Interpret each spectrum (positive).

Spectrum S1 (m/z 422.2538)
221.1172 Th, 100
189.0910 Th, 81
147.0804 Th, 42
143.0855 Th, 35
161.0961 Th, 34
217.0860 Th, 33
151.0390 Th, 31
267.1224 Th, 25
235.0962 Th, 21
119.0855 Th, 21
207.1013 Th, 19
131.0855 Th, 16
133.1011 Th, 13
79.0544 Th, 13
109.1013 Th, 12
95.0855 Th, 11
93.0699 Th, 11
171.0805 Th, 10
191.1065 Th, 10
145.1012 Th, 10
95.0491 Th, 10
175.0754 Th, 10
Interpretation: Ion formula C23H36NO6+; adduct and structure open. Estimated probability 1.00. Observed at 9.9 min.
Fragment ions: 79.0544 C6H7+; 93.0699 C7H9+; 95.0491 C6H7O+; 95.0855 C7H11+; 109.1013 C8H13+; 119.0855 C9H11+; 131.0855 C10H11+; 133.1011 C10H13+; 143.0855 C11H11+; 145.1012 C11H13+; 147.0804 C10H11O+; 151.0390 C8H7O3+; 161.0961 C11H13O+; 171.0805 C12H11O+; 175.0754 C11H11O2+; 189.0910 C12H13O2+; 191.1065 C12H15O2+; 207.1013 C12H15O3+; 217.0860 C13H13O3+; 221.1172 C13H17O3+; 235.0962 C13H15O4+; 267.1224 C14H19O5+

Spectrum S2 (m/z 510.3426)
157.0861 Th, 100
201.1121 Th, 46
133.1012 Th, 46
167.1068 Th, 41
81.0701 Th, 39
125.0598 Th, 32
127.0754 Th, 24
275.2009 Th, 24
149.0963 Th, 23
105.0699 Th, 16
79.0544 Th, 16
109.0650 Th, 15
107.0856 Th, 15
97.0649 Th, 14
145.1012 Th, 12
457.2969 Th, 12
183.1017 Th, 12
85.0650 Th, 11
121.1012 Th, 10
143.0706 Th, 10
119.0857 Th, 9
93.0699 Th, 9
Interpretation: C28H48NO7+; most likely C28H44O7 as [M+NH4]+. No structure assigned. Estimated probability 0.97. Observed at 10.1 min.
Fragment ions: 79.0544 C6H7+; 81.0701 C6H9+; 85.0650 C5H9O+; 93.0699 C7H9+; 97.0649 C6H9O+; 105.0699 C8H9+; 107.0856 C8H11+; 109.0650 C7H9O+; 119.0857 C9H11+; 121.1012 C9H13+; 125.0598 C7H9O2+; 127.0754 C7H11O2+; 133.1012 C10H13+; 143.0706 C7H11O3+; 145.1012 C11H13+; 149.0963 C10H13O+; 157.0861 C8H13O3+; 167.1068 C10H15O2+; 183.1017 C10H15O3+; 201.1121 C10H17O4+; 275.2009 C18H27O2+

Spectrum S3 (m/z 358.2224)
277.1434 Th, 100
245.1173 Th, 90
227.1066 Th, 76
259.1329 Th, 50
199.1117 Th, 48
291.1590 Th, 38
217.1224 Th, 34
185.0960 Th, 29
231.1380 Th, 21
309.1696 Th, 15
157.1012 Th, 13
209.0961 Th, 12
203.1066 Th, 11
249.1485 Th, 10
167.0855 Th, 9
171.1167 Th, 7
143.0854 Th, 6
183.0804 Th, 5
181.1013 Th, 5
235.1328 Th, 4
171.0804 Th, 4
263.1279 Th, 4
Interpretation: C18H32NO6+; most likely C18H28O6 as [M+NH4]+. No structure assigned. Estimated probability 0.98. Observed at 9.9 min.
Fragment ions: 143.0854 C11H11+; 157.1012 C12H13+; 167.0855 C13H11+; 171.0804 C12H11O+; 171.1167 C13H15+; 181.1013 C14H13+; 183.0804 C13H11O+; 185.0960 C13H13O+; 227.1066 C15H15O2+; 231.1380 C15H19O2+; 245.1173 C15H17O3+; 249.1485 C15H21O3+; 259.1329 C16H19O3+; 263.1279 C15H19O4+; 277.1434 C16H21O4+; 291.1590 C17H23O4+; 309.1696 C17H25O5+

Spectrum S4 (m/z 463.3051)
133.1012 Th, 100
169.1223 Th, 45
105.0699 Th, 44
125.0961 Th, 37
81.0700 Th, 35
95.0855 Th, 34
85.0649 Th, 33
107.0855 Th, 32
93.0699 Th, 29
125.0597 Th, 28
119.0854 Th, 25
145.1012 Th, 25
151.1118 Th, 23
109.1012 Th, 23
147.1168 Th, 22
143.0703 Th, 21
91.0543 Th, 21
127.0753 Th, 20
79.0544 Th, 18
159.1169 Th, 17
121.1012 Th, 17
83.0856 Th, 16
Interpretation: Ion formula C27H43O6+; adduct and structure open. Estimated probability 1.00. Observed at 10.2 min.
Fragment ions: 79.0544 C6H7+; 81.0700 C6H9+; 83.0856 C6H11+; 85.0649 C5H9O+; 91.0543 C7H7+; 93.0699 C7H9+; 95.0855 C7H11+; 105.0699 C8H9+; 107.0855 C8H11+; 109.1012 C8H13+; 119.0854 C9H11+; 121.1012 C9H13+; 125.0597 C7H9O2+; 125.0961 C8H13O+; 127.0753 C7H11O2+; 133.1012 C10H13+; 143.0703 C7H11O3+; 145.1012 C11H13+; 147.1168 C11H15+; 151.1118 C10H15O+; 159.1169 C12H15+; 169.1223 C10H17O2+

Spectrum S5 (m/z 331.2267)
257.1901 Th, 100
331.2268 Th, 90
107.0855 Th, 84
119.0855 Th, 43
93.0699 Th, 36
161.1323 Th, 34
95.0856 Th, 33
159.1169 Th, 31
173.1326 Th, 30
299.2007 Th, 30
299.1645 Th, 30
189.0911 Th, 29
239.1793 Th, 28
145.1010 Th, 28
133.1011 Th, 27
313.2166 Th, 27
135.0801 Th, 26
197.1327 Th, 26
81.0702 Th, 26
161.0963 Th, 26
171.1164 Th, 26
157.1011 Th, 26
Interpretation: Ion formula C21H31O3+; adduct and structure open. Estimated probability 1.00. Observed at 10.3 min.
Fragment ions: 81.0702 C6H9+; 93.0699 C7H9+; 95.0856 C7H11+; 107.0855 C8H11+; 119.0855 C9H11+; 133.1011 C10H13+; 135.0801 C9H11O+; 145.1010 C11H13+; 157.1011 C12H13+; 159.1169 C12H15+; 161.0963 C11H13O+; 161.1323 C12H17+; 171.1164 C13H15+; 173.1326 C13H17+; 189.0911 C12H13O2+; 197.1327 C15H17+; 239.1793 C18H23+; 257.1901 C18H25O+; 299.2007 C20H27O2+; 313.2166 C21H29O2+; 331.2268 C21H31O3+ (precursor)

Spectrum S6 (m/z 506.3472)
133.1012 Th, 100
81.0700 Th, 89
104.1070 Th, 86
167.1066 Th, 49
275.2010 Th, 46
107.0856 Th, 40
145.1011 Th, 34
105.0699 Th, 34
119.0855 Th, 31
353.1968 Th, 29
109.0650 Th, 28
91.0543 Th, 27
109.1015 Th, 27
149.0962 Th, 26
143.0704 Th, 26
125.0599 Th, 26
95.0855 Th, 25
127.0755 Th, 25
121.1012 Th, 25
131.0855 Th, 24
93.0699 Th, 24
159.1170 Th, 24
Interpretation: Ion formula probably C29H48NO6+. Estimated probability 0.83. Observed at 10.4 min.
Fragment ions: 81.0700 C6H9+; 91.0543 C7H7+; 93.0699 C7H9+; 95.0855 C7H11+; 104.1070 C5H14NO+; 105.0699 C8H9+; 107.0856 C8H11+; 109.0650 C7H9O+; 109.1015 C8H13+; 119.0855 C9H11+; 121.1012 C9H13+; 125.0599 C7H9O2+; 127.0755 C7H11O2+; 131.0855 C10H11+; 133.1012 C10H13+; 143.0704 C7H11O3+; 145.1011 C11H13+; 149.0962 C10H13O+; 159.1170 C12H15+; 167.1066 C10H15O2+; 275.2010 C18H27O2+; 353.1968 C19H29O6+

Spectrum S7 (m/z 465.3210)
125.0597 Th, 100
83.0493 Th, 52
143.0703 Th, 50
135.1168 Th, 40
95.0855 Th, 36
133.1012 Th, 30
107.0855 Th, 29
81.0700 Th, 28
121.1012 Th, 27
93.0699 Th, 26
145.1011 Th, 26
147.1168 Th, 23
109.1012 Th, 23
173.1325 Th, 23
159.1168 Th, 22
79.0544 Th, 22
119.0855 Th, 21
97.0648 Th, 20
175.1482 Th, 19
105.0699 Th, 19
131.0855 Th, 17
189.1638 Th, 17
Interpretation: Ion formula C27H45O6+; adduct and structure open. Estimated probability 1.00. Observed at 10.2 min.
Fragment ions: 79.0544 C6H7+; 81.0700 C6H9+; 83.0493 C5H7O+; 93.0699 C7H9+; 95.0855 C7H11+; 97.0648 C6H9O+; 105.0699 C8H9+; 107.0855 C8H11+; 109.1012 C8H13+; 119.0855 C9H11+; 121.1012 C9H13+; 125.0597 C7H9O2+; 131.0855 C10H11+; 133.1012 C10H13+; 135.1168 C10H15+; 143.0703 C7H11O3+; 145.1011 C11H13+; 147.1168 C11H15+; 159.1168 C12H15+; 173.1325 C13H17+; 175.1482 C13H19+; 189.1638 C14H21+

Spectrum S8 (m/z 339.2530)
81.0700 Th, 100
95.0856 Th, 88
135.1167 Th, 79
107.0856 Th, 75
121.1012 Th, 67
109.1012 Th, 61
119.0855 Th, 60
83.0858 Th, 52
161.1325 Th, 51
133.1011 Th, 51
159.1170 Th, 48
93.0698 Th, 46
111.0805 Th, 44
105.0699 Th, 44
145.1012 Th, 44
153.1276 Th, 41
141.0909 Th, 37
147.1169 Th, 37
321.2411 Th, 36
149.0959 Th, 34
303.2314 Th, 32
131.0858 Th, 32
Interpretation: C20H35O4+; most likely C20H34O4 as [M+H]+. No structure assigned. Estimated probability 0.83. Observed at 10.4 min.
Fragment ions: 81.0700 C6H9+; 83.0858 C6H11+; 93.0698 C7H9+; 95.0856 C7H11+; 105.0699 C8H9+; 107.0856 C8H11+; 109.1012 C8H13+; 111.0805 C7H11O+; 119.0855 C9H11+; 121.1012 C9H13+; 131.0858 C10H11+; 133.1011 C10H13+; 135.1167 C10H15+; 141.0909 C8H13O2+; 145.1012 C11H13+; 147.1169 C11H15+; 149.0959 C10H13O+; 153.1276 C10H17O+; 159.1170 C12H15+; 161.1325 C12H17+; 303.2314 C20H31O2+

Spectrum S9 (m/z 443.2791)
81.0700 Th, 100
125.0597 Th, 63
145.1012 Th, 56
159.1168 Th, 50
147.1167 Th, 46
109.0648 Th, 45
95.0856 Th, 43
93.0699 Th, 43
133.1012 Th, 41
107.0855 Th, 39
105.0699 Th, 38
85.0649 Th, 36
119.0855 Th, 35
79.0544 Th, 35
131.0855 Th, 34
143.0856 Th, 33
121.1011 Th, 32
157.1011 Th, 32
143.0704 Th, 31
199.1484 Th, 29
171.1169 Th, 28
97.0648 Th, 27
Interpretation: Ion formula C27H39O5+; adduct and structure open. Estimated probability 1.00. Observed at 10.4 min.
Fragment ions: 79.0544 C6H7+; 81.0700 C6H9+; 85.0649 C5H9O+; 93.0699 C7H9+; 95.0856 C7H11+; 97.0648 C6H9O+; 105.0699 C8H9+; 107.0855 C8H11+; 109.0648 C7H9O+; 119.0855 C9H11+; 121.1011 C9H13+; 125.0597 C7H9O2+; 131.0855 C10H11+; 133.1012 C10H13+; 143.0704 C7H11O3+; 143.0856 C11H11+; 145.1012 C11H13+; 147.1167 C11H15+; 157.1011 C12H13+; 159.1168 C12H15+; 171.1169 C13H15+; 199.1484 C15H19+

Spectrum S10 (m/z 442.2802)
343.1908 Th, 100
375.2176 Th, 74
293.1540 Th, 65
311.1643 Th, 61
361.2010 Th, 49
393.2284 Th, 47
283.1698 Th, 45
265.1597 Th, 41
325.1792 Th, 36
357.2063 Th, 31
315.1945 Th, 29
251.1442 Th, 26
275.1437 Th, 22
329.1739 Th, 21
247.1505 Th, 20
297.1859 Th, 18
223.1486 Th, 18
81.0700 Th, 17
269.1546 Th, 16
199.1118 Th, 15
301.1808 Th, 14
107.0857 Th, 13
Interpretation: C23H40NO7+; most likely C23H36O7 as [M+NH4]+. No structure assigned. Estimated probability 0.99. Observed at 10.0 min.
Fragment ions: 81.0700 C6H9+; 107.0857 C8H11+; 199.1118 C14H15O+; 223.1486 C17H19+; 297.1859 C20H25O2+; 311.1643 C20H23O3+; 315.1945 C20H27O3+; 325.1792 C21H25O3+; 329.1739 C20H25O4+; 343.1908 C21H27O4+; 357.2063 C22H29O4+; 361.2010 C21H29O5+; 375.2176 C22H31O5+; 393.2284 C22H33O6+

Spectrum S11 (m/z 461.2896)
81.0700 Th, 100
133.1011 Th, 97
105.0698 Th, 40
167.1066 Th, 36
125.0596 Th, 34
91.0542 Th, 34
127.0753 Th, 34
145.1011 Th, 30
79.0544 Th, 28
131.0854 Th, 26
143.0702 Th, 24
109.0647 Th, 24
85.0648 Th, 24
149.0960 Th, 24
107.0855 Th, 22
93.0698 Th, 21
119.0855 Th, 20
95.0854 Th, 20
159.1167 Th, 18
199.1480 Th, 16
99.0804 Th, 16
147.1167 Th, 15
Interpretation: Ion formula C27H41O6+; adduct and structure open. Estimated probability 1.00. Observed at 10.4 min.
Fragment ions: 79.0544 C6H7+; 81.0700 C6H9+; 85.0648 C5H9O+; 91.0542 C7H7+; 93.0698 C7H9+; 95.0854 C7H11+; 99.0804 C6H11O+; 105.0698 C8H9+; 107.0855 C8H11+; 109.0647 C7H9O+; 119.0855 C9H11+; 125.0596 C7H9O2+; 127.0753 C7H11O2+; 131.0854 C10H11+; 133.1011 C10H13+; 143.0702 C7H11O3+; 145.1011 C11H13+; 147.1167 C11H15+; 149.0960 C10H13O+; 159.1167 C12H15+; 167.1066 C10H15O2+; 199.1480 C15H19+

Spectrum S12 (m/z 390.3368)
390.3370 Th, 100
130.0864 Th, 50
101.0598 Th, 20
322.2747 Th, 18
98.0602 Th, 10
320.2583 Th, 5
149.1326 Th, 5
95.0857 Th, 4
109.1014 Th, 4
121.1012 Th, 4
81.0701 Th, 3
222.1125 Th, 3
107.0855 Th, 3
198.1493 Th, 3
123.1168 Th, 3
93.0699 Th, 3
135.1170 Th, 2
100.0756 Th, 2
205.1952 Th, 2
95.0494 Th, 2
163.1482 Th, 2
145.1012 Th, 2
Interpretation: C25H44NO2+; most likely C25H43NO2 as [M+H]+. No structure assigned. Estimated probability 0.84. Observed at 9.9 min.
Fragment ions: 81.0701 C6H9+; 93.0699 C7H9+; 95.0857 C7H11+; 98.0602 C5H8NO+; 100.0756 C5H10NO+; 101.0598 C5H9O2+; 107.0855 C8H11+; 109.1014 C8H13+; 121.1012 C9H13+; 123.1168 C9H15+; 130.0864 C6H12NO2+; 135.1170 C10H15+; 149.1326 C11H17+; 198.1493 C11H20NO2+; 205.1952 C15H25+; 320.2583 C20H34NO2+; 322.2747 C20H36NO2+; 390.3370 C25H44NO2+ (precursor)

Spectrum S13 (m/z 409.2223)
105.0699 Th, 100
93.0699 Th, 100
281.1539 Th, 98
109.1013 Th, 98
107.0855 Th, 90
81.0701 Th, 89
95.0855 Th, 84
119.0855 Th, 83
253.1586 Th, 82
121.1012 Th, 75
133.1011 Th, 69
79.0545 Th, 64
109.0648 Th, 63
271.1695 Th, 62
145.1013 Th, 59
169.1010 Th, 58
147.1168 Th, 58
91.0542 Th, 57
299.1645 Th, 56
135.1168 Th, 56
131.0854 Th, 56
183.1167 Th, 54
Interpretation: C22H33O7+; most likely C22H32O7 as [M+H]+. No structure assigned. Estimated probability 0.80. Observed at 10.1 min.
Structure candidates for C22H32O7 [M+H]+, most likely first: CC(=O)OC1C(O)C2C(C)C3=CC(=O)OC3(O)CC2C2(C)CCCC(C)(CO)C12 (0.37); not listed (0.63)
Fragment ions: 79.0545 C6H7+; 81.0701 C6H9+; 91.0542 C7H7+; 93.0699 C7H9+; 95.0855 C7H11+; 105.0699 C8H9+; 107.0855 C8H11+; 109.0648 C7H9O+; 109.1013 C8H13+; 119.0855 C9H11+; 121.1012 C9H13+; 131.0854 C10H11+; 133.1011 C10H13+; 135.1168 C10H15+; 145.1013 C11H13+; 147.1168 C11H15+; 169.1010 C13H13+; 183.1167 C14H15+; 271.1695 C18H23O2+; 281.1539 C19H21O2+; 299.1645 C19H23O3+

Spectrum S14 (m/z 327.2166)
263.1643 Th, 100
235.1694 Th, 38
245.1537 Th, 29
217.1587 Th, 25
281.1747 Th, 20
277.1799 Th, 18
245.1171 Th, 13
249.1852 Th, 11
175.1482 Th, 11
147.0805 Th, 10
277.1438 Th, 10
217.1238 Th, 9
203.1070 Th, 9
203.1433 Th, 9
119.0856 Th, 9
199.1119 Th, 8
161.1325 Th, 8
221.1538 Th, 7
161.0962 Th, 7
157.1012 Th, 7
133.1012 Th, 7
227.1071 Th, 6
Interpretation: C18H31O5+; most likely C18H30O5 as [M+H]+. No structure assigned. Estimated probability 0.95. Observed at 10.2 min.
Fragment ions: 119.0856 C9H11+; 133.1012 C10H13+; 147.0805 C10H11O+; 157.1012 C12H13+; 161.0962 C11H13O+; 161.1325 C12H17+; 175.1482 C13H19+; 217.1587 C15H21O+; 221.1538 C14H21O2+; 235.1694 C15H23O2+; 245.1537 C16H21O2+; 249.1852 C16H25O2+; 263.1643 C16H23O3+; 277.1799 C17H25O3+; 281.1747 C16H25O4+

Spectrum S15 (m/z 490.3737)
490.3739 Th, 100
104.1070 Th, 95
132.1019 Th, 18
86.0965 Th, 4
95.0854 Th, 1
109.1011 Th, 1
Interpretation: Ion formula C26H52NO7+; adduct and structure open. Estimated probability 0.99. Observed at 10.5 min.
Fragment ions: 104.1070 C5H14NO+; 132.1019 C6H14NO2+; 490.3739 C26H52NO7+ (precursor)

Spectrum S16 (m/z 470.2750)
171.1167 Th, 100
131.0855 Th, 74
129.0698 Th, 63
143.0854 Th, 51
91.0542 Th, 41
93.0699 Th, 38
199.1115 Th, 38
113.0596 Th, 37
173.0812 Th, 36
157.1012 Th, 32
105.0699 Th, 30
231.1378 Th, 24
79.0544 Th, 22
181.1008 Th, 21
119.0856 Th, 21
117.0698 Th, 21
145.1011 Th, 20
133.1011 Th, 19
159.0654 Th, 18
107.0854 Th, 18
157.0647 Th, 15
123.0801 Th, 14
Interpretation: C24H40NO8+; most likely C24H36O8 as [M+NH4]+. No structure assigned. Estimated probability 0.98. Observed at 10.3 min.
Fragment ions: 79.0544 C6H7+; 91.0542 C7H7+; 93.0699 C7H9+; 105.0699 C8H9+; 107.0854 C8H11+; 113.0596 C6H9O2+; 117.0698 C9H9+; 119.0856 C9H11+; 123.0801 C8H11O+; 129.0698 C10H9+; 131.0855 C10H11+; 133.1011 C10H13+; 143.0854 C11H11+; 145.1011 C11H13+; 157.0647 C11H9O+; 157.1012 C12H13+; 159.0654 C7H11O4+; 171.1167 C13H15+; 173.0812 C8H13O4+; 181.1008 C14H13+; 199.1115 C14H15O+; 231.1378 C15H19O2+

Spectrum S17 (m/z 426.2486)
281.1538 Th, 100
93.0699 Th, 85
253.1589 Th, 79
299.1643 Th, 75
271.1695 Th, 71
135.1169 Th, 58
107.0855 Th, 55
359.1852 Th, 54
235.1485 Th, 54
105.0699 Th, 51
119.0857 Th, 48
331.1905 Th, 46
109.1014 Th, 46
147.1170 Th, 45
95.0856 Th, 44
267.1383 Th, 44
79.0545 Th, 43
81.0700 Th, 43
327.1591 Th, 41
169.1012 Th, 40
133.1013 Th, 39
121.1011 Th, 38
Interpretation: C22H36NO7+; most likely C22H32O7 as [M+NH4]+. No structure assigned. Estimated probability 1.00. Observed at 10.1 min.
Fragment ions: 79.0545 C6H7+; 81.0700 C6H9+; 93.0699 C7H9+; 95.0856 C7H11+; 105.0699 C8H9+; 107.0855 C8H11+; 109.1014 C8H13+; 119.0857 C9H11+; 121.1011 C9H13+; 133.1013 C10H13+; 135.1169 C10H15+; 147.1170 C11H15+; 169.1012 C13H13+; 281.1538 C19H21O2+; 299.1643 C19H23O3+; 327.1591 C20H23O4+; 331.1905 C20H27O4+; 359.1852 C21H27O5+

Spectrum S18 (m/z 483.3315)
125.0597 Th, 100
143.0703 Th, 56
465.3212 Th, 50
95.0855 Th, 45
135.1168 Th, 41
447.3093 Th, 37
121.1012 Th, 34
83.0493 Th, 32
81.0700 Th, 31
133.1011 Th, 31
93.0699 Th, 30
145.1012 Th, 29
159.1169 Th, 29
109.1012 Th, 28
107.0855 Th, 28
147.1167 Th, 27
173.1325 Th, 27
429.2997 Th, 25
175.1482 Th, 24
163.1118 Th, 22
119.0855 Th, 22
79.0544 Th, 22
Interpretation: Ion formula C27H47O7+; adduct and structure open. Estimated probability 0.99. Observed at 10.3 min.
Fragment ions: 79.0544 C6H7+; 81.0700 C6H9+; 83.0493 C5H7O+; 93.0699 C7H9+; 95.0855 C7H11+; 107.0855 C8H11+; 109.1012 C8H13+; 119.0855 C9H11+; 121.1012 C9H13+; 125.0597 C7H9O2+; 133.1011 C10H13+; 135.1168 C10H15+; 143.0703 C7H11O3+; 145.1012 C11H13+; 147.1167 C11H15+; 159.1169 C12H15+; 163.1118 C11H15O+; 173.1325 C13H17+; 175.1482 C13H19+; 429.2997 C27H41O4+; 447.3093 C27H43O5+; 465.3212 C27H45O6+

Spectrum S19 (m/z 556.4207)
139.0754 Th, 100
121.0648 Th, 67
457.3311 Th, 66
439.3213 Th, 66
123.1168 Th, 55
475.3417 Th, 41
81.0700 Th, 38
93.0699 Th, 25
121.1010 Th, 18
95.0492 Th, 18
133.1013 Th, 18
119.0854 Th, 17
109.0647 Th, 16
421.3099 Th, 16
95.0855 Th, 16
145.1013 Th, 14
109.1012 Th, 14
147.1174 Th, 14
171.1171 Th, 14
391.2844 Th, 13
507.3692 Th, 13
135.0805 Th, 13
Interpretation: C31H58NO7+; most likely C31H54O7 as [M+NH4]+. No structure assigned. Estimated probability 0.97. Observed at 10.4 min.
Fragment ions: 81.0700 C6H9+; 93.0699 C7H9+; 95.0492 C6H7O+; 95.0855 C7H11+; 109.0647 C7H9O+; 109.1012 C8H13+; 119.0854 C9H11+; 121.0648 C8H9O+; 121.1010 C9H13+; 123.1168 C9H15+; 133.1013 C10H13+; 135.0805 C9H11O+; 139.0754 C8H11O2+; 145.1013 C11H13+; 147.1174 C11H15+; 171.1171 C13H15+; 439.3213 C29H43O3+; 457.3311 C29H45O4+; 475.3417 C29H47O5+; 507.3692 C30H51O6+

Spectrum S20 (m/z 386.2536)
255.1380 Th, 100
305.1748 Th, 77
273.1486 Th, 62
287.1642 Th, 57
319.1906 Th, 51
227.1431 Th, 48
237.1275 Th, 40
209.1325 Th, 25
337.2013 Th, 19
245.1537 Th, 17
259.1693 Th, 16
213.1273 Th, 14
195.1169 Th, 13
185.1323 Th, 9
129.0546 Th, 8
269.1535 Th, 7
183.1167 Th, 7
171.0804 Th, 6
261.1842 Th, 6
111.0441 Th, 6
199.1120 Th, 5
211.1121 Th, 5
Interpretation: C20H36NO6+; most likely C20H32O6 as [M+NH4]+. No structure assigned. Estimated probability 0.91. Observed at 10.4 min.
Fragment ions: 111.0441 C6H7O2+; 129.0546 C6H9O3+; 171.0804 C12H11O+; 183.1167 C14H15+; 185.1323 C14H17+; 195.1169 C15H15+; 199.1120 C14H15O+; 209.1325 C16H17+; 211.1121 C15H15O+; 255.1380 C17H19O2+; 259.1693 C17H23O2+; 261.1842 C17H25O2+; 269.1535 C18H21O2+; 273.1486 C17H21O3+; 287.1642 C18H23O3+; 305.1748 C18H25O4+; 319.1906 C19H27O4+; 337.2013 C19H29O5+

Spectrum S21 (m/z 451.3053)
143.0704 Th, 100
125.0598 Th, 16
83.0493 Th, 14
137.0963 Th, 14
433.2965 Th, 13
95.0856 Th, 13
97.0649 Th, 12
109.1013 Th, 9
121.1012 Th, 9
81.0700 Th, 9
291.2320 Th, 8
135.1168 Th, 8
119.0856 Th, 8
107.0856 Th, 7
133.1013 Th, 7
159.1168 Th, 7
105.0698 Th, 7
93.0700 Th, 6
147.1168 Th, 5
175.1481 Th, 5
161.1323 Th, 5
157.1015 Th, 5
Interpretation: Ion formula C26H43O6+; adduct and structure open. Estimated probability 0.97. Observed at 10.5 min.
Fragment ions: 81.0700 C6H9+; 83.0493 C5H7O+; 93.0700 C7H9+; 95.0856 C7H11+; 97.0649 C6H9O+; 105.0698 C8H9+; 107.0856 C8H11+; 109.1013 C8H13+; 119.0856 C9H11+; 121.1012 C9H13+; 125.0598 C7H9O2+; 133.1013 C10H13+; 135.1168 C10H15+; 137.0963 C9H13O+; 143.0704 C7H11O3+; 147.1168 C11H15+; 157.1015 C12H13+; 159.1168 C12H15+; 161.1323 C12H17+; 175.1481 C13H19+; 291.2320 C19H31O2+

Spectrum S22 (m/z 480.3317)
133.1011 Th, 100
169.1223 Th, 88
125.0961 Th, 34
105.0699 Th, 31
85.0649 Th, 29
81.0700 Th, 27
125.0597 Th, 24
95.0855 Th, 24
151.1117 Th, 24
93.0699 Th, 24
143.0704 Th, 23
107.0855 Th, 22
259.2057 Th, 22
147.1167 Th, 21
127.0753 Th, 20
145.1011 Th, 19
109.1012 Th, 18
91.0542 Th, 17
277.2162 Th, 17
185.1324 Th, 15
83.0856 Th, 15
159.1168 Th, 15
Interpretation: Ion formula C27H46NO6+; adduct and structure open. Estimated probability 1.00. Observed at 10.2 min.
Fragment ions: 81.0700 C6H9+; 83.0856 C6H11+; 85.0649 C5H9O+; 91.0542 C7H7+; 93.0699 C7H9+; 95.0855 C7H11+; 105.0699 C8H9+; 107.0855 C8H11+; 109.1012 C8H13+; 125.0597 C7H9O2+; 125.0961 C8H13O+; 127.0753 C7H11O2+; 133.1011 C10H13+; 143.0704 C7H11O3+; 145.1011 C11H13+; 147.1167 C11H15+; 151.1117 C10H15O+; 159.1168 C12H15+; 169.1223 C10H17O2+; 185.1324 C14H17+; 259.2057 C18H27O+; 277.2162 C18H29O2+

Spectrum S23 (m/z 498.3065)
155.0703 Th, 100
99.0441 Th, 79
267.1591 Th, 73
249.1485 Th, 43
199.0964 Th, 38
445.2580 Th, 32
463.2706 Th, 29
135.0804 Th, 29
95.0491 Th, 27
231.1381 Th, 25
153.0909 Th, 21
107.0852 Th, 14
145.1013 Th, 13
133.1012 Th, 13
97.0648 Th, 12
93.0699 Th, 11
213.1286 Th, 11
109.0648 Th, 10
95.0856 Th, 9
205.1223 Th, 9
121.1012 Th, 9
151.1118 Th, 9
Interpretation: C26H44NO8+; most likely C26H40O8 as [M+NH4]+. No structure assigned. Estimated probability 0.92. Observed at 9.9 min.
Fragment ions: 93.0699 C7H9+; 95.0491 C6H7O+; 95.0856 C7H11+; 97.0648 C6H9O+; 99.0441 C5H7O2+; 107.0852 C8H11+; 109.0648 C7H9O+; 121.1012 C9H13+; 133.1012 C10H13+; 135.0804 C9H11O+; 145.1013 C11H13+; 151.1118 C10H15O+; 153.0909 C9H13O2+; 155.0703 C8H11O3+; 199.0964 C10H15O4+; 205.1223 C13H17O2+; 231.1381 C15H19O2+; 249.1485 C15H21O3+; 267.1591 C15H23O4+; 445.2580 C26H37O6+; 463.2706 C26H39O7+

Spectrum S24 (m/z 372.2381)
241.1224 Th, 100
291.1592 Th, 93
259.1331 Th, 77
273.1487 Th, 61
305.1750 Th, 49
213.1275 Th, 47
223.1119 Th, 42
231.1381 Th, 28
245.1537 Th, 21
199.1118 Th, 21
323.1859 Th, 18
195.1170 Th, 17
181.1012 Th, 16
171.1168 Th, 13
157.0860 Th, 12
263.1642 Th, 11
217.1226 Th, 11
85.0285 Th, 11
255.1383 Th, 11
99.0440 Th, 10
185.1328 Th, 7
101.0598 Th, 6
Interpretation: C19H34NO6+; most likely C19H30O6 as [M+NH4]+. No structure assigned. Estimated probability 0.97. Observed at 10.1 min.
Fragment ions: 85.0285 C4H5O2+; 99.0440 C5H7O2+; 101.0598 C5H9O2+; 157.0860 C8H13O3+; 171.1168 C13H15+; 181.1012 C14H13+; 185.1328 C14H17+; 195.1170 C15H15+; 199.1118 C14H15O+; 241.1224 C16H17O2+; 245.1537 C16H21O2+; 255.1383 C17H19O2+; 259.1331 C16H19O3+; 263.1642 C16H23O3+; 273.1487 C17H21O3+; 291.1592 C17H23O4+; 305.1750 C18H25O4+; 323.1859 C18H27O5+

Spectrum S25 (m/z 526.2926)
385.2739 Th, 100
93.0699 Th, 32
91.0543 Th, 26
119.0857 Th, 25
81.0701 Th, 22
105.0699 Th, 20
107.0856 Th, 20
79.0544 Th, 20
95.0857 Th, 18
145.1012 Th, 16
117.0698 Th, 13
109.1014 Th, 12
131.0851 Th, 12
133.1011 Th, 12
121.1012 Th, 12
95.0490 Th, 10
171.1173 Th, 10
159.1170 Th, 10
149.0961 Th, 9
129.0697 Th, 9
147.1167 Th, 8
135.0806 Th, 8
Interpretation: Ion formula C27H45NO7P+; adduct and structure open. Likely class: Glycerophospholipids. Estimated probability 1.00. Observed at 10.0 min.
Fragment ions: 79.0544 C6H7+; 81.0701 C6H9+; 91.0543 C7H7+; 93.0699 C7H9+; 95.0490 C6H7O+; 95.0857 C7H11+; 105.0699 C8H9+; 107.0856 C8H11+; 109.1014 C8H13+; 117.0698 C9H9+; 119.0857 C9H11+; 121.1012 C9H13+; 129.0697 C10H9+; 131.0851 C10H11+; 133.1011 C10H13+; 135.0806 C9H11O+; 145.1012 C11H13+; 147.1167 C11H15+; 149.0961 C10H13O+; 159.1170 C12H15+; 171.1173 C13H15+; 385.2739 C25H37O3+

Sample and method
Source given for the study: environmental samples
Instrument: Q Exactive
Material: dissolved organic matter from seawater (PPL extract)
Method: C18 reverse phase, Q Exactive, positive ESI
Extract: solid phase extraction (PPL), methanol
Dataset: Lab ETNP 2017 and 2018
Tags: DOM, marine metabolomes
